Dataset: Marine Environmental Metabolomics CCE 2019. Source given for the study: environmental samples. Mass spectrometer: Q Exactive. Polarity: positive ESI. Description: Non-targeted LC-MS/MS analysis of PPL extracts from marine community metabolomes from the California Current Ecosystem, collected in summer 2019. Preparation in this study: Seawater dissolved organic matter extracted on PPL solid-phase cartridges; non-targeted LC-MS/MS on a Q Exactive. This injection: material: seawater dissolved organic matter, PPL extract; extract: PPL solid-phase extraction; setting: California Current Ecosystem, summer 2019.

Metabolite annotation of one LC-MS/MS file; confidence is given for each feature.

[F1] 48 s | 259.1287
83.0495 16 C5H7O+ (C6H12N2O4 lost)
93.0700 21 C7H9+ (C4H10N2O5 lost)
95.0497 17 C6H7O+ (C5H12N2O4 lost)
97.0430 17
101.0598 16 C5H9O2+ (C6H10N2O3 lost)
104.1075 23 C5H14NO+ (C6H5NO4 lost)
105.1106 42
107.0861 14 C8H11+ (C3H8N2O5 lost)
110.0600 21 C6H8NO+ (C5H11NO4 lost)
111.0443 20 C6H7O2+ (C5H12N2O3 lost)
119.0858 14 C9H11+ (C2H8N2O5 lost)
125.0600 19 C7H9O2+ (C4H10N2O3 lost)
127.0393 14 C6H7O3+ (C5H12N2O2 lost)
135.0806 19 C9H11O+ (C2H8N2O4 lost)
140.0696 15
152.0704 16 C8H10NO2+ (C3H9NO3 lost)
170.0811 18 C8H12NO3+ (C3H7NO2 lost)
171.1160 23
184.0839 139 C8H12N2O3+•
185.0936 35 C8H13N2O3+ (C3H6O2 lost)
199.1095 41
212.0784 32
213.0882 80 C9H13N2O4+ (C2H6O lost)
213.1267 41
223.1075 42 C11H15N2O3+ (2 H2O lost)
241.1189 61 C11H17N2O4+ (H2O lost)
244.1056 221 C10H16N2O5+•
259.1285 999 precursor
Interpretation: Ion C11H19N2O5+, likely [M+H]+ of C11H18N2O5; structure open. Class: Carboxylic acids and derivatives. (p = 0.92)

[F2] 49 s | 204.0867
83.0497 56 C5H7O+ (C3H7NO4 lost)
84.0450 655 C4H6NO+ (C4H8O4 lost)
85.0290 56 C4H5O2+ (C4H9NO3 lost)
96.0448 140 C5H6NO+ (C3H8O4 lost)
97.0290 113 C5H5O2+ (C3H9NO3 lost)
98.0606 254 C5H8NO+ (C3H6O4 lost)
99.0447 66 C5H7O2+ (C3H7NO3 lost)
109.0288 46 C6H5O2+ (C2H9NO3 lost)
111.0446 71 C6H7O2+ (C2H7NO3 lost)
126.0552 940 C6H8NO2+ (C2H6O3 lost)
127.0392 67 C6H7O3+ (C2H7NO2 lost)
128.9510 100
138.0550 999 C7H8NO2+ (CH6O3 lost)
142.0503 50 C6H8NO3+ (C2H6O2 lost)
144.0655 427 C6H10NO3+ (C2H4O2 lost)
146.9614 49
154.0498 40 C7H8NO3+ (CH6O2 lost)
162.0763 115 C6H12NO4+ (C2H2O lost)
168.0654 183 C8H10NO3+ (2 H2O lost)
186.0766 125 C8H12NO4+ (H2O lost)
204.0862 99 precursor
Interpretation: The ion is C8H14NO5+. Class: Organooxygen compounds. May be an in-source fragment. (p = 1.00)

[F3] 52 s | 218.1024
84.0450 221 C4H6NO+ (C5H10O4 lost)
85.0289 67 C4H5O2+ (C5H11NO3 lost)
96.0449 161 C5H6NO+ (C4H10O4 lost)
97.0290 75 C5H5O2+ (C4H11NO3 lost)
98.0605 215 C5H8NO+ (C4H8O4 lost)
99.0446 47 C5H7O2+ (C4H9NO3 lost)
111.0445 68 C6H7O2+ (C3H9NO3 lost)
126.0552 455 C6H8NO2+ (C3H8O3 lost)
138.0551 999 C7H8NO2+ (C2H8O3 lost)
140.0706 203 C7H10NO2+ (C2H6O3 lost)
141.0548 44 C7H9O3+ (C2H7NO2 lost)
144.0658 58 C6H10NO3+ (C3H6O2 lost)
158.0813 118 C7H12NO3+ (C2H4O2 lost)
168.0656 186 C8H10NO3+ (CH6O2 lost)
182.0813 58 C9H12NO3+ (2 H2O lost)
186.0762 50 C8H12NO4+ (CH4O lost)
200.0918 90 C9H14NO4+ (H2O lost)
218.1011 106 precursor
Interpretation: The ion is C9H16NO5+. (p = 1.00)

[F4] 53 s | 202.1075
82.0658 179 C5H8N+ (C4H8O4 lost)
83.0498 363 C5H7O+ (C4H9NO3 lost)
84.0450 325 C4H6NO+ (C5H10O3 lost)
86.0606 173 C4H8NO+ (C5H8O3 lost)
90.0555 75 C3H8NO2+ (C6H8O2 lost)
96.0811 67 C6H10N+ (C3H6O4 lost)
97.0654 141 C6H9O+ (C3H7NO3 lost)
98.0606 509 C5H8NO+ (C4H8O3 lost)
99.0445 255 C5H7O2+ (C4H9NO2 lost)
100.0762 212 C5H10NO+ (C4H6O3 lost)
110.0605 504 C6H8NO+ (C3H8O3 lost)
111.0444 565 C6H7O2+ (C3H9NO2 lost)
114.0555 75 C5H8NO2+ (C4H8O2 lost)
114.0918 58 C6H12NO+ (C3H4O3 lost)
124.0760 160 C7H10NO+ (C2H6O3 lost)
125.0599 325 C7H9O2+ (C2H7NO2 lost)
126.0552 196 C6H8NO2+ (C3H8O2 lost)
128.0708 999 C6H10NO2+ (C3H6O2 lost)
140.0707 436 C7H10NO2+ (C2H6O2 lost)
142.0501 105 C6H8NO3+ (C3H8O lost)
142.0864 544 C7H12NO2+ (C2H4O2 lost)
142.1590 93
143.0703 105 C7H11O3+ (C2H5NO lost)
152.0706 315 C8H10NO2+ (CH6O2 lost)
166.0862 81 C9H12NO2+ (2 H2O lost)
170.0813 377 C8H12NO3+ (CH4O lost)
184.0967 175 C9H14NO3+ (H2O lost)
202.1077 462 precursor
Interpretation: The ion is C9H16NO4+. (p = 1.00)

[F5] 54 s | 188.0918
82.0658 50 C5H8N+ (C3H6O4 lost)
83.0498 187 C5H7O+ (C3H7NO3 lost)
84.0450 999 C4H6NO+ (C4H8O3 lost)
85.0290 347 C4H5O2+ (C4H9NO2 lost)
86.0606 62 C4H8NO+ (C4H6O3 lost)
110.0604 93 C6H8NO+ (C2H6O3 lost)
111.0444 324 C6H7O2+ (C2H7NO2 lost)
126.0552 290 C6H8NO2+ (C2H6O2 lost)
128.0708 416 C6H10NO2+ (C2H4O2 lost)
129.0548 69 C6H9O3+ (C2H5NO lost)
146.0812 92 C6H12NO3+ (C2H2O lost)
170.0812 116 C8H12NO3+ (H2O lost)
188.0919 182 precursor
Interpretation: The ion is C8H14NO4+. Class: Organooxygen compounds. (p = 1.00)

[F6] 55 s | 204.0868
83.0497 47 C5H7O+ (C3H7NO4 lost)
84.0450 702 C4H6NO+ (C4H8O4 lost)
87.0684 67
98.0605 84 C5H8NO+ (C3H6O4 lost)
111.0443 58 C6H7O2+ (C2H7NO3 lost)
126.0552 999 C6H8NO2+ (C2H6O3 lost)
128.0708 51 C6H10NO2+ (C2H4O3 lost)
138.0550 220 C7H8NO2+ (CH6O3 lost)
144.0656 121 C6H10NO3+ (C2H4O2 lost)
154.0498 48 C7H8NO3+ (CH6O2 lost)
168.0654 68 C8H10NO3+ (2 H2O lost)
186.0764 48 C8H12NO4+ (H2O lost)
204.0862 88 precursor
Interpretation: The ion is C8H14NO5+. May be an in-source fragment. (p = 1.00)

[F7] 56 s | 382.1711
83.0499 149 C5H7O+
84.0450 245 C4H6NO+
85.0289 72 C4H5O2+
96.0449 97 C5H6NO+
97.0290 67 C5H5O2+
98.0606 157 C5H8NO+
99.0447 63 C5H7O2+
110.0604 80 C6H8NO+
111.0444 198 C6H7O2+
126.0552 733 C6H8NO2+
127.0395 60 C6H7O3+
128.0708 178 C6H10NO2+
138.0550 999 C7H8NO2+
140.0704 82 C7H10NO2+
144.0655 372 C6H10NO3+
160.0970 69 C7H14NO3+
168.0654 280 C8H10NO3+
170.0813 341 C8H12NO3+
174.1129 49 C8H16NO3+
182.0814 65 C9H12NO3+
186.0762 401 C8H12NO4+ (C7H16O6 lost)
188.0919 173 C8H14NO4+ (C7H14O6 lost)
200.0913 89
204.0868 531 C8H14NO5+ (C7H14O5 lost)
218.1028 77 C9H16NO5+ (C6H12O5 lost)
364.1078 53
364.1524 54
365.1313 57
Interpretation: Ion C15H28NO10+, likely [M+H]+ of C15H27NO10; structure open. Class: Organooxygen compounds. (p = 0.96)

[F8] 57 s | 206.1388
83.0498 86 C5H7O+ (C4H13NO3 lost)
84.0450 149 C4H6NO+ (C5H14O3 lost)
84.0814 193 C5H10N+ (C4H10O4 lost)
85.0290 102 C4H5O2+ (C5H15NO2 lost)
86.0606 138 C4H8NO+ (C5H12O3 lost)
88.0763 525 C4H10NO+ (C5H10O3 lost)
97.0289 132 C5H5O2+ (C4H15NO2 lost)
97.0653 65 C6H9O+ (C3H11NO3 lost)
98.0605 999 C5H8NO+ (C4H12O3 lost)
99.0446 113 C5H7O2+ (C4H13NO2 lost)
100.0762 127 C5H10NO+ (C4H10O3 lost)
101.0602 97 C5H9O2+ (C4H11NO2 lost)
102.0554 189 C4H8NO2+ (C5H12O2 lost)
111.0444 91 C6H7O2+ (C3H13NO2 lost)
112.0760 865 C6H10NO+ (C3H10O3 lost)
114.0553 486
114.0916 203 C6H12NO+ (C3H8O3 lost)
116.0709 226 C5H10NO2+ (C4H10O2 lost)
118.0866 183 C5H12NO2+ (C4H8O2 lost)
126.0551 145 C6H8NO2+ (C3H12O2 lost)
128.0708 68 C6H10NO2+ (C3H10O2 lost)
132.1020 193 C6H14NO2+ (C3H6O2 lost)
142.0863 443 C7H12NO2+ (C2H8O2 lost)
156.0656 589
156.1017 105 C8H14NO2+ (CH6O2 lost)
174.0768 131
174.1126 864 C8H16NO3+ (CH4O lost)
206.1384 579 precursor
Interpretation: The ion is C9H20NO4+. (p = 0.94)

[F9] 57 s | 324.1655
83.0498 162 C5H7O+
84.0451 170 C4H6NO+
85.0291 233 C4H5O2+
87.0448 194 C4H7O2+
95.0498 115 C6H7O+
96.0449 96 C5H6NO+
97.0289 118 C5H5O2+
98.0608 171 C5H8NO+
99.0447 111 C5H7O2+
101.0601 90 C5H9O2+
110.0605 103 C6H8NO+
111.0445 161 C6H7O2+
112.0511 121
115.0393 92 C5H7O3+
116.0708 216 C5H10NO2+
126.0554 108 C6H8NO2+ (C7H18O6 lost)
127.0390 138 C6H7O3+ (C7H19NO5 lost)
128.0709 105 C6H10NO2+ (C7H16O6 lost)
130.0865 999 C6H12NO2+ (C7H14O6 lost)
146.0813 609 C6H12NO3+ (C7H14O5 lost)
160.0971 178 C7H14NO3+ (C6H12O5 lost)
178.1080 94 C7H16NO4+ (C6H10O4 lost)
226.0713 107 C10H12NO5+ (C3H14O3 lost)
274.1284 200 C12H20NO6+ (CH6O2 lost)
292.1395 584 C12H22NO7+ (CH4O lost)
306.1015 119
306.1562 313 C13H24NO7+ (H2O lost)
307.1284 176
Interpretation: The ion is C13H26NO8+. Class: Organooxygen compounds. (p = 0.98)

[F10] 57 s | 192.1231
81.0340 45 C5H5O+ (C3H13NO3 lost)
82.0658 49 C5H8N+ (C3H10O4 lost)
83.0497 42 C5H7O+ (C3H11NO3 lost)
84.0450 179 C4H6NO+ (C4H12O3 lost)
85.0290 72 C4H5O2+ (C4H13NO2 lost)
85.0655 88 C5H9O+ (C3H9NO3 lost)
86.0606 136 C4H8NO+ (C4H10O3 lost)
87.0446 46 C4H7O2+ (C4H11NO2 lost)
91.0547 49 C7H7+ (CH11NO4 lost)
97.0653 159 C6H9O+ (C2H9NO3 lost)
98.0605 342 C5H8NO+ (C3H10O3 lost)
99.0445 999 C5H7O2+ (C3H11NO2 lost)
100.0761 93 C5H10NO+ (C3H8O3 lost)
101.0601 124 C5H9O2+ (C3H9NO2 lost)
104.0711 130 C4H10NO2+ (C4H8O2 lost)
110.0604 45 C6H8NO+ (C2H10O3 lost)
111.0446 47 C6H7O2+ (C2H11NO2 lost)
112.0758 48 C6H10NO+ (C2H8O3 lost)
113.0600 152 C6H9O2+ (C2H9NO2 lost)
114.0915 71 C6H12NO+ (C2H6O3 lost)
116.0708 51 C5H10NO2+ (C3H8O2 lost)
118.0865 512 C5H12NO2+ (C3H6O2 lost)
128.0709 73 C6H10NO2+ (C2H8O2 lost)
142.0864 146 C7H12NO2+ (CH6O2 lost)
143.0703 191 C7H11O3+ (CH7NO lost)
160.0969 545 C7H14NO3+ (CH4O lost)
174.1131 57 C8H16NO3+ (H2O lost)
192.1229 358 precursor
Interpretation: The ion is C8H18NO4+. (p = 1.00)

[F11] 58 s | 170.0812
82.0658 175 C5H8N+ (C3H4O3 lost)
83.0498 382 C5H7O+ (C3H5NO2 lost)
84.0450 225 C4H6NO+ (C4H6O2 lost)
86.0607 117 C4H8NO+ (C4H4O2 lost)
98.0605 73 C5H8NO+ (C3H4O2 lost)
100.0763 54 C5H10NO+ (C3H2O2 lost)
110.0604 310 C6H8NO+ (C2H4O2 lost)
111.0444 620 C6H7O2+ (C2H5NO lost)
124.0760 107 C7H10NO+ (CH2O2 lost)
126.0552 53 C6H8NO2+ (C2H4O lost)
128.0708 999 C6H10NO2+ (C2H2O lost)
152.0707 250 C8H10NO2+ (H2O lost)
152.1071 107
170.0813 223 precursor
Interpretation: The ion is C8H12NO3+. May be an in-source fragment. (p = 1.00)

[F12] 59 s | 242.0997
87.0444 36 C4H7O2+ (C5H10NNaO3 lost)
98.0604 20 C5H8NO+ (C4H9NaO4 lost)
99.0441 34 C5H7O2+ (C4H10NNaO3 lost)
100.0764 17 C5H10NO+ (C4H7NaO4 lost)
101.0600 18 C5H9O2+ (C4H8NNaO3 lost)
110.0602 27 C6H8NO+ (C3H9NaO4 lost)
124.0757 24 C7H10NO+ (C2H7NaO4 lost)
125.0243 17 C6H5O3+ (C3H12NNaO2 lost)
125.0597 17 C7H9O2+ (C2H8NNaO3 lost)
136.0753 22 C8H10NO+ (CH7NaO4 lost)
147.0652 22 C6H11O4+ (C3H6NNaO lost)
156.1020 32 C8H14NO2+ (CH3NaO3 lost)
164.1068 22
178.0863 28
180.0643 18 C7H11NNaO3+ (C2H6O2 lost)
182.0811 35 C9H12NO3+ (H5NaO2 lost)
182.1176 29
192.0633 22
196.0966 25
196.1330 19
201.0732 19 C7H14NaO5+ (C2H3N lost)
206.0812 26
210.0725 43
224.0539 24
224.0903 51 C9H15NNaO4+ (H2O lost)
224.1286 37
224.1641 25
242.0992 999 precursor
Interpretation: Ion C9H17NNaO5+, likely [M+Na]+ of C9H17NO5; structure open. This ion alone may not settle the call. (p = 0.93)

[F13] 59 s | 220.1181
82.0657 100 C5H8N+ (C4H10O5 lost)
83.0497 384 C5H7O+ (C4H11NO4 lost)
84.0450 259 C4H6NO+ (C5H12O4 lost)
85.0290 634 C4H5O2+ (C5H13NO3 lost)
85.0654 62 C5H9O+ (C4H9NO4 lost)
86.0606 149 C4H8NO+ (C5H10O4 lost)
88.0762 40 C4H10NO+ (C5H8O4 lost)
98.0605 71 C5H8NO+ (C4H10O4 lost)
99.0445 75 C5H7O2+ (C4H11NO3 lost)
100.0761 74 C5H10NO+ (C4H8O4 lost)
110.0604 306 C6H8NO+ (C3H10O4 lost)
111.0444 801 C6H7O2+ (C3H11NO3 lost)
112.0761 73 C6H10NO+ (C3H8O4 lost)
113.0601 173 C6H9O2+ (C3H9NO3 lost)
114.0553 65 C5H8NO2+ (C4H10O3 lost)
126.0551 325 C6H8NO2+ (C3H10O3 lost)
126.0916 61 C7H12NO+ (C2H6O4 lost)
128.0708 999 C6H10NO2+ (C3H8O3 lost)
129.0548 221 C6H9O3+ (C3H9NO2 lost)
142.0863 62 C7H12NO2+ (C2H6O3 lost)
146.0812 233 C6H12NO3+ (C3H6O2 lost)
152.0706 157 C8H10NO2+ (CH8O3 lost)
156.1018 47 C8H14NO2+ (CH2O2 + H2O lost)
170.0812 849 C8H12NO3+ (CH6O2 lost)
188.0918 475 C8H14NO4+ (CH4O lost)
188.1276 85
202.1072 80 C9H16NO4+ (H2O lost)
Interpretation: Ion C9H18NO5+, likely [M+H]+ of C9H17NO5; structure open. (p = 0.99)

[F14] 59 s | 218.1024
83.0498 106 C5H7O+ (C4H9NO4 lost)
84.0450 530 C4H6NO+ (C5H10O4 lost)
85.0290 177 C4H5O2+ (C5H11NO3 lost)
90.0556 52 C3H8NO2+ (C6H8O3 lost)
96.0449 146 C5H6NO+ (C4H10O4 lost)
97.0291 55 C5H5O2+ (C4H11NO3 lost)
98.0605 572 C5H8NO+ (C4H8O4 lost)
99.0447 64 C5H7O2+ (C4H9NO3 lost)
108.0447 58 C6H6NO+ (C3H10O4 lost)
109.0289 58 C6H5O2+ (C3H11NO3 lost)
110.0605 52 C6H8NO+ (C3H8O4 lost)
111.0444 149 C6H7O2+ (C3H9NO3 lost)
112.0761 61 C6H10NO+ (C3H6O4 lost)
113.0600 93 C6H9O2+ (C3H7NO3 lost)
114.0554 52 C5H8NO2+ (C4H8O3 lost)
126.0552 884 C6H8NO2+ (C3H8O3 lost)
128.0706 66 C6H10NO2+ (C3H6O3 lost)
138.0551 999 C7H8NO2+ (C2H8O3 lost)
140.0707 591 C7H10NO2+ (C2H6O3 lost)
141.0549 93 C7H9O3+ (C2H7NO2 lost)
144.0655 135 C6H10NO3+ (C3H6O2 lost)
158.0813 200 C7H12NO3+ (C2H4O2 lost)
168.0655 232 C8H10NO3+ (CH6O2 lost)
176.0925 58 C7H14NO4+ (C2H2O lost)
182.0813 114 C9H12NO3+ (2 H2O lost)
186.0763 93 C8H12NO4+ (CH4O lost)
200.0919 103 C9H14NO4+ (H2O lost)
218.1005 120 precursor
Interpretation: The ion is C9H16NO5+. May be an in-source fragment. (p = 1.00)

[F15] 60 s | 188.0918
82.0658 45 C5H8N+ (C3H6O4 lost)
83.0498 160 C5H7O+ (C3H7NO3 lost)
84.0450 999 C4H6NO+ (C4H8O3 lost)
85.0290 331 C4H5O2+ (C4H9NO2 lost)
86.0606 63 C4H8NO+ (C4H6O3 lost)
110.0604 94 C6H8NO+ (C2H6O3 lost)
111.0444 260 C6H7O2+ (C2H7NO2 lost)
126.0552 228 C6H8NO2+ (C2H6O2 lost)
128.0708 350 C6H10NO2+ (C2H4O2 lost)
129.0547 66 C6H9O3+ (C2H5NO lost)
146.0812 95 C6H12NO3+ (C2H2O lost)
170.0812 105 C8H12NO3+ (H2O lost)
188.0919 180 precursor
Interpretation: The ion is C8H14NO4+. May be an in-source fragment. (p = 1.00)

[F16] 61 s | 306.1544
85.0289 80 C4H5O2+
87.0446 420 C4H7O2+
88.0763 176 C4H10NO+
94.0656 125 C6H8N+
98.0605 195 C5H8NO+
99.0448 82 C5H7O2+
110.0605 106 C6H8NO+ (C7H16O6 lost)
111.0445 72 C6H7O2+ (C7H17NO5 lost)
112.0761 105 C6H10NO+ (C7H14O6 lost)
121.0288 106 C7H5O2+ (C6H19NO5 lost)
126.0550 145 C6H8NO2+ (C7H16O5 lost)
126.0918 67 C7H12NO+ (C6H12O6 lost)
127.0393 113 C6H7O3+ (C7H17NO4 lost)
128.0709 67 C6H10NO2+ (C7H14O5 lost)
130.0865 999 C6H12NO2+ (C7H12O5 lost)
135.0444 71 C8H7O2+ (C5H17NO5 lost)
138.0549 111 C7H8NO2+ (C6H16O5 lost)
139.0391 82 C7H7O3+ (C6H17NO4 lost)
156.0655 73 C7H10NO3+ (C6H14O4 lost)
168.0658 95 C8H10NO3+ (C5H14O4 lost)
179.0707 65 C10H11O3+ (C3H13NO4 lost)
181.0492 156
195.0653 81 C10H11O4+ (C3H13NO3 lost)
204.1233 82 C9H18NO4+ (C4H6O3 lost)
211.0728 133
256.1167 123
274.1273 189
288.1440 266
Interpretation: The ion is C13H24NO7+. (p = 0.99)

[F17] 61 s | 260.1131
86.0971 49 C5H12N+ (C6H6O6 lost)
94.0658 77 C6H8N+ (C5H10O6 lost)
95.0496 54 C6H7O+ (C5H11NO5 lost)
110.0603 64 C6H8NO+ (C5H10O5 lost)
111.0445 57 C6H7O2+ (C5H11NO4 lost)
114.0552 49 C5H8NO2+ (C6H10O4 lost)
122.0606 94 C7H8NO+ (C4H10O5 lost)
124.0759 91 C7H10NO+ (C4H8O5 lost)
125.0602 70 C7H9O2+ (C4H9NO4 lost)
128.0708 53 C6H10NO2+ (C5H8O4 lost)
130.0865 106 C6H12NO2+ (C5H6O4 lost)
136.0760 107 C8H10NO+ (C3H8O5 lost)
138.0553 52 C7H8NO2+ (C4H10O4 lost)
150.0552 60 C8H8NO2+ (C3H10O4 lost)
152.0706 317 C8H10NO2+ (C3H8O4 lost)
154.0863 209 C8H12NO2+ (C3H6O4 lost)
160.0973 126 C7H14NO3+ (C4H4O3 lost)
164.0701 85 C9H10NO2+ (C2H8O4 lost)
168.0658 84 C8H10NO3+ (C3H8O3 lost)
182.0813 252 C9H12NO3+ (C2H6O3 lost)
186.0772 93 C8H12NO4+ (C3H6O2 lost)
200.0918 147 C9H14NO4+ (C2H4O2 lost)
210.0767 104 C10H12NO4+ (CH6O2 lost)
212.0921 63 C10H14NO4+ (CH4O2 lost)
214.1071 409 C10H16NO4+ (CH2O2 lost)
224.0916 187 C11H14NO4+ (2 H2O lost)
242.1011 154
260.1134 999 precursor
Interpretation: Ion C11H18NO6+, likely [M+H]+ of C11H17NO6; structure open. Class: Carboxylic acids and derivatives. (p = 0.94)

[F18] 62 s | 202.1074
75.0448 208 C3H7O2+ (C6H9NO2 lost)
82.0658 124 C5H8N+ (C4H8O4 lost)
83.0498 999 C5H7O+ (C4H9NO3 lost)
84.0450 619 C4H6NO+ (C5H10O3 lost)
86.0606 361 C4H8NO+ (C5H8O3 lost)
90.0555 128 C3H8NO2+ (C6H8O2 lost)
96.0811 141 C6H10N+ (C3H6O4 lost)
97.0653 322 C6H9O+ (C3H7NO3 lost)
98.0606 316 C5H8NO+ (C4H8O3 lost)
99.0446 609 C5H7O2+ (C4H9NO2 lost)
100.0761 240 C5H10NO+ (C4H6O3 lost)
110.0604 556 C6H8NO+ (C3H8O3 lost)
111.0444 691 C6H7O2+ (C3H9NO2 lost)
114.0553 190 C5H8NO2+ (C4H8O2 lost)
124.0760 275 C7H10NO+ (C2H6O3 lost)
125.0599 570 C7H9O2+ (C2H7NO2 lost)
126.0551 292 C6H8NO2+ (C3H8O2 lost)
128.0708 738 C6H10NO2+ (C3H6O2 lost)
140.0711 203 C7H10NO2+ (C2H6O2 lost)
142.0497 173 C6H8NO3+ (C3H8O lost)
142.0864 559 C7H12NO2+ (C2H4O2 lost)
142.1591 193
143.0704 200 C7H11O3+ (C2H5NO lost)
152.0708 245 C8H10NO2+ (CH6O2 lost)
166.0864 136 C9H12NO2+ (2 H2O lost)
170.0812 215 C8H12NO3+ (CH4O lost)
184.0968 178 C9H14NO3+ (H2O lost)
202.1074 535 precursor
Interpretation: The ion is C9H16NO4+. (p = 1.00)

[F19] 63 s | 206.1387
83.0497 90 C5H7O+ (C4H13NO3 lost)
84.0450 112 C4H6NO+ (C5H14O3 lost)
84.0812 108 C5H10N+ (C4H10O4 lost)
86.0606 172 C4H8NO+ (C5H12O3 lost)
88.0762 295 C4H10NO+ (C5H10O3 lost)
97.0288 206 C5H5O2+ (C4H15NO2 lost)
97.0653 226 C6H9O+ (C3H11NO3 lost)
98.0605 342 C5H8NO+ (C4H12O3 lost)
99.0445 512 C5H7O2+ (C4H13NO2 lost)
100.0761 135 C5H10NO+ (C4H10O3 lost)
110.0605 85 C6H8NO+ (C3H12O3 lost)
111.0443 126 C6H7O2+ (C3H13NO2 lost)
112.0759 362 C6H10NO+ (C3H10O3 lost)
113.0600 282 C6H9O2+ (C3H11NO2 lost)
114.0552 657
114.0915 92 C6H12NO+ (C3H8O3 lost)
118.0865 999 C5H12NO2+ (C4H8O2 lost)
126.0552 136 C6H8NO2+ (C3H12O2 lost)
128.0706 129 C6H10NO2+ (C3H10O2 lost)
132.1019 203 C6H14NO2+ (C3H6O2 lost)
142.0863 107 C7H12NO2+ (C2H8O2 lost)
146.0811 113 C6H12NO3+ (C3H8O lost)
156.0654 758
156.1017 139 C8H14NO2+ (CH6O2 lost)
174.0768 147
174.1124 718 C8H16NO3+ (CH4O lost)
188.1074 91
206.1385 929 precursor
Interpretation: The ion is C9H20NO4+. (p = 0.94)

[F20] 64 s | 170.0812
82.0658 231 C5H8N+ (C3H4O3 lost)
83.0498 559 C5H7O+ (C3H5NO2 lost)
84.0450 402 C4H6NO+ (C4H6O2 lost)
86.0607 125 C4H8NO+ (C4H4O2 lost)
96.0450 42 C5H6NO+ (C3H6O2 lost)
98.0606 99 C5H8NO+ (C3H4O2 lost)
100.0762 96 C5H10NO+ (C3H2O2 lost)
110.0604 377 C6H8NO+ (C2H4O2 lost)
111.0444 706 C6H7O2+ (C2H5NO lost)
124.0759 108 C7H10NO+ (CH2O2 lost)
126.0553 82 C6H8NO2+ (C2H4O lost)
128.0708 999 C6H10NO2+ (C2H2O lost)
138.0914 52
152.0707 189 C8H10NO2+ (H2O lost)
152.1071 114
170.0814 204 precursor
Interpretation: The ion is C8H12NO3+. May be an in-source fragment. (p = 1.00)

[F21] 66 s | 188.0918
82.0657 82 C5H8N+ (C3H6O4 lost)
83.0497 216 C5H7O+ (C3H7NO3 lost)
84.0450 999 C4H6NO+ (C4H8O3 lost)
85.0290 87 C4H5O2+ (C4H9NO2 lost)
86.0606 113 C4H8NO+ (C4H6O3 lost)
96.0449 51 C5H6NO+ (C3H8O3 lost)
98.0605 57 C5H8NO+ (C3H6O3 lost)
100.0761 55 C5H10NO+ (C3H4O3 lost)
110.0604 150 C6H8NO+ (C2H6O3 lost)
111.0444 395 C6H7O2+ (C2H7NO2 lost)
114.0553 116 C5H8NO2+ (C3H6O2 lost)
126.0552 701 C6H8NO2+ (C2H6O2 lost)
128.0708 929 C6H10NO2+ (C2H4O2 lost)
146.0812 231 C6H12NO3+ (C2H2O lost)
152.0706 63 C8H10NO2+ (2 H2O lost)
156.0656 101 C7H10NO3+ (CH4O lost)
170.0812 266 C8H12NO3+ (H2O lost)
188.0923 170 precursor
Interpretation: The ion is C8H14NO4+. Class: Organooxygen compounds. May be an in-source fragment. (p = 1.00)

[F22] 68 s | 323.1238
85.0289 71 C4H5O2+
87.0446 39 C4H7O2+
95.0496 42 C6H7O+
99.0447 39 C5H7O2+
111.0444 56 C6H7O2+
124.0759 38 C7H10NO+ (C8H9NO5 lost)
125.0602 53 C7H9O2+ (C8H10N2O4 lost)
138.0549 54 C7H8NO2+ (C8H11NO4 lost)
145.1013 44 C11H13+ (C4H6N2O6 lost)
155.0340 41 C7H7O4+ (C8H12N2O2 lost)
175.0758 37 C11H11O2+ (C4H8N2O4 lost)
189.0906 43 C12H13O2+ (C3H6N2O4 lost)
216.1024 39 C13H14NO2+ (C2H5NO4 lost)
234.1126 49 C13H16NO3+ (C2H3NO3 lost)
259.1068 72 C11H17NO6+•
261.1241 82 C14H17N2O3+ (CH2O3 lost)
262.1089 38 C14H16NO4+ (CH3NO2 lost)
263.1026 62 C13H15N2O4+ (C2H4O2 lost)
277.1179 124
278.1021 41
279.1344 53 C14H19N2O4+ (CO2 lost)
287.1016 55
291.0984 72 C14H15N2O5+ (CH4O lost)
305.1131 341 C15H17N2O5+ (H2O lost)
305.1493 171
306.0991 108 C15H16NO6+ (NH3 lost)
306.1402 36
323.1244 999 precursor
Interpretation: The ion is C15H19N2O6+. (p = 0.99)
